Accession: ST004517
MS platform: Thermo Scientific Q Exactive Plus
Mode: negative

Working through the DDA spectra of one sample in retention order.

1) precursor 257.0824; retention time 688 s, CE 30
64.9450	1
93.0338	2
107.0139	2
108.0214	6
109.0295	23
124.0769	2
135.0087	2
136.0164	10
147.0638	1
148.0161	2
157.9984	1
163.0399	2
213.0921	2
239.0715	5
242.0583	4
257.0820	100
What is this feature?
Tentative: O-Desmethylangolensin (C15H14O4, [M-H]-), CC(C(=O)c1ccc(O)cc1O)c1ccc(O)cc1, or a close isomer. (Phenylpropanoids and polyketides / Alpha-methyldeoxybenzoin flavonoids).
Annotated peaks: 257.0820 = C15H13O4- (precursor) | 242.0583 = C14H10O4-• | 239.0715 = C15H11O3- loss of H2O | 163.0399 = C9H7O3- loss of C6H6O | 136.0164 = C7H4O3-• | 109.0295 = C6H5O2- | 108.0214 = C6H4O2-• | 93.0338 = C6H5O-

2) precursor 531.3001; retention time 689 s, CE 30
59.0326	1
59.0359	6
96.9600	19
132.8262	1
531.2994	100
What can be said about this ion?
Likely formula C27H48O8S ([M-H]-, ion C27H47O8S-). Class: Steroids and steroid derivatives. Estimated probability 0.95.
Chance of each structure for C27H48O8S [M-H]-: CC(C)C(O)CCC(C)C1CC(OS(=O)(=O)O)C2C3CC(O)C4(O)CC(O)CCC4(C)C3CCC12C 0.15 | 5b-Cyprinol sulfate, CC(CCCC(CO)COS(=O)(=O)O)C1CCC2C3C(O)CC4CC(O)CCC4(C)C3CC(O)C12C 0.09 | CC(C)CCCC(C)C1C(OS(=O)(=O)O)C(O)C2C3CC(O)C4(O)CC(O)CCC4(C)C3CCC21C 0.07 | CC(CCCC(C)C1CC(O)C2C3CC(O)C4(O)CC(O)CCC4(C)C3CCC12C)COS(=O)(=O)O 0.04 | CC(CO)CCCC(C)C1CC(OS(=O)(=O)O)C2C3CC(O)C4(O)CC(O)CCC4(C)C3CCC12C 0.04 | other 0.61
Annotated peaks: 531.2994 = C27H47O8S- (precursor) | 96.9600 = HO4S-

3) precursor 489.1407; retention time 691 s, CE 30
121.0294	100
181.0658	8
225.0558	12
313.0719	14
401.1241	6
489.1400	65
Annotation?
Ion formula C24H25O11-; adduct and structure open. Estimated probability 0.97.
Chance of each structure for C24H26O11 [M-H]-: O=C(OCCO)c1ccc(C(=O)OCCOC(=O)c2ccc(C(=O)OCCOCCO)cc2)cc1 0.13 | other 0.87
Annotated peaks: 489.1400 = C24H25O11- (precursor) | 401.1241 = C21H21O8- loss of C3H4O3 | 313.0719 = C17H13O6- | 225.0558 = C14H9O3- | 181.0658 = C13H9O- | 121.0294 = C7H5O2-

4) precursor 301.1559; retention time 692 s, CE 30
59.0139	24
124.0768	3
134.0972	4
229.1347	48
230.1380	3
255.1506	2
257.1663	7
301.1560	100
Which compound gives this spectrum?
Likely formula C17H22N2O3 ([M-H]-, ion C17H21N2O3-). Class: Tetrapyrroles and derivatives. Estimated probability 0.99.
Chance of each structure for C17H22N2O3 [M-H]-: CCC1=C(C)C(=O)NC1=Cc1[nH]c(C)c(CCC(=O)O)c1C 0.06 | CCC1=C(CC)C(=Cc2[nH]cc(CCC(=O)O)c2C)NC1=O 0.04 | CCC1=C(C)C(=O)NC1=Cc1cc(C)c(CCCC(=O)O)[nH]1 0.04 | other 0.86
Annotated peaks: 301.1560 = C17H21N2O3- (precursor) | 257.1663 = C16H21N2O- loss of CO2 | 255.1506 = C16H19N2O- loss of CH2O2 | 229.1347 = C14H17N2O- loss of C3H4O2 | 134.0972 = C9H12N- | 124.0768 = C7H10NO- | 59.0139 = C2H3O2-

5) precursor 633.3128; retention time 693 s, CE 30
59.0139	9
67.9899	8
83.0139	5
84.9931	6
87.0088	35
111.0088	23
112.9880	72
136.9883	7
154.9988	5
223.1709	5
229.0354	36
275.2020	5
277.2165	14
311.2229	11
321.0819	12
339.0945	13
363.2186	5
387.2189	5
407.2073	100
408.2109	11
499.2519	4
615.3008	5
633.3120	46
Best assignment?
Best formula C30H50O14 as [M-H]-; not identified further.
Annotated peaks: 633.3120 = C30H49O14- (precursor) | 615.3008 = C30H47O13- loss of H2O | 407.2073 = C22H31O7- | 363.2186 = C21H31O5- | 321.0819 = C12H17O10- | 311.2229 = C18H31O4- | 277.2165 = C18H29O2- | 275.2020 = C18H27O2- | 229.0354 = C9H9O7- | 223.1709 = C14H23O2- | 112.9880 = C4HO4- | 111.0088 = C5H3O3- | 87.0088 = C3H3O3- | 84.9931 = C3HO3- | 83.0139 = C4H3O2- | 59.0139 = C2H3O2-

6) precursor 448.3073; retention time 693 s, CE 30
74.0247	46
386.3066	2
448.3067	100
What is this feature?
[M-H]- of C26H43NO5: Glycoursodeoxycholic acid, CC(CCC(=O)NCC(=O)O)C1CCC2C3C(O)CC4CC(O)CCC4(C)C3CCC12C, or an isomer much like it. Class: Steroids and steroid derivatives. Estimated probability 0.95.
Chance of each structure for C26H43NO5 [M-H]-: glycodeoxycholic acid, CC(CCC(=O)NCC(=O)O)C1CCC2C3CCC4CC(O)CCC4(C)C3CC(O)C12C 0.30 | Glycoursodeoxycholic acid, CC(CCC(=O)NCC(=O)O)C1CCC2C3C(O)CC4CC(O)CCC4(C)C3CCC12C 0.14 | Glycohyodeoxycholic acid, CC(CCC(=O)NCC(=O)O)C1CCC2C3CC(O)C4CC(O)CCC4(C)C3CCC12C 0.07 | other 0.49
Annotated peaks: 448.3067 = C26H42NO5- (precursor) | 386.3066 = C25H40NO2- loss of CH2O3 | 74.0247 = C2H4NO2-

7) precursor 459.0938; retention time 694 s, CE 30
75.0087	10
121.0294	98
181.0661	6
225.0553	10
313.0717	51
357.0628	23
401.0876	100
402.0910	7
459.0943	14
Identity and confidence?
Likely formula C22H20O11 ([M-H]-, ion C22H19O11-). Estimated probability 0.92.
Annotated peaks: 459.0943 = C22H19O11- (precursor) | 401.0876 = C20H17O9- loss of C2H2O2 | 313.0717 = C17H13O6- | 225.0553 = C14H9O3- | 181.0661 = C13H9O- | 121.0294 = C7H5O2- | 75.0087 = C2H3O3-

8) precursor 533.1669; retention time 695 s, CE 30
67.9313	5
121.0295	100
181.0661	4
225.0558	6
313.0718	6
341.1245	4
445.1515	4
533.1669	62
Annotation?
Ion formula C26H29O12-; adduct and structure open. Estimated probability 1.00.
Annotated peaks: 533.1669 = C26H29O12- (precursor) | 445.1515 = C23H25O9- loss of C3H4O3 | 341.1245 = C16H21O8- | 313.0718 = C17H13O6- | 225.0558 = C14H9O3- | 181.0661 = C13H9O- | 121.0295 = C7H5O2-

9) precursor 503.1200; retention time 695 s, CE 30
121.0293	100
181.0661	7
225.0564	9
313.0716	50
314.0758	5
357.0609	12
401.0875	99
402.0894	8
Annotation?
Ion formula C24H23O12-; adduct and structure open. Estimated probability 0.97.
Annotated peaks: 401.0875 = C20H17O9- | 357.0609 = C18H13O8- | 313.0716 = C17H13O6- | 225.0564 = C14H9O3- | 181.0661 = C13H9O- | 121.0293 = C7H5O2-

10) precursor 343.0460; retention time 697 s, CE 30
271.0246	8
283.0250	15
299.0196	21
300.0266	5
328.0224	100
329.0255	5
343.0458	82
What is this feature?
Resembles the [M-H]- spectrum of 3-O-methylquercetin (COc1c(-c2ccc(O)c(O)c2)oc2cc(O)cc(O)c2c1=O, m/z 315.0510); the precursor differs by +CO. Likely C17H12O8, observed as [M-H]-. The scaffold is a hypothesis.

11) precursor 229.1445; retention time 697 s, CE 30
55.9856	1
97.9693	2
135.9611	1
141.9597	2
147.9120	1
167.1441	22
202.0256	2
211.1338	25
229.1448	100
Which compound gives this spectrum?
Likely formula C12H22O4 ([M-H]-, ion C12H21O4-). Estimated probability 0.95.
Chance of each structure for C12H22O4 [M-H]-: Dodecanedioic acid, O=C(O)CCCCCCCCCCC(=O)O 0.16 | other 0.84
Annotated peaks: 229.1448 = C12H21O4- (precursor) | 211.1338 = C12H19O3- loss of H2O | 167.1441 = C11H19O- loss of CH2O3

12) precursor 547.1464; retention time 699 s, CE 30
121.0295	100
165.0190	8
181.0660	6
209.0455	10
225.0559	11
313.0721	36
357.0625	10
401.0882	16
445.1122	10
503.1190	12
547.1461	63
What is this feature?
Likely formula C26H28O13 ([M-H]-, ion C26H27O13-). Estimated probability 0.86.
Annotated peaks: 547.1461 = C26H27O13- (precursor) | 503.1190 = C24H23O12- loss of C2H4O | 445.1122 = C22H21O10- | 401.0882 = C20H17O9- | 357.0625 = C18H13O8- | 313.0721 = C17H13O6- | 225.0559 = C14H9O3- | 209.0455 = C10H9O5- | 181.0660 = C13H9O- | 165.0190 = C8H5O4- | 121.0295 = C7H5O2-
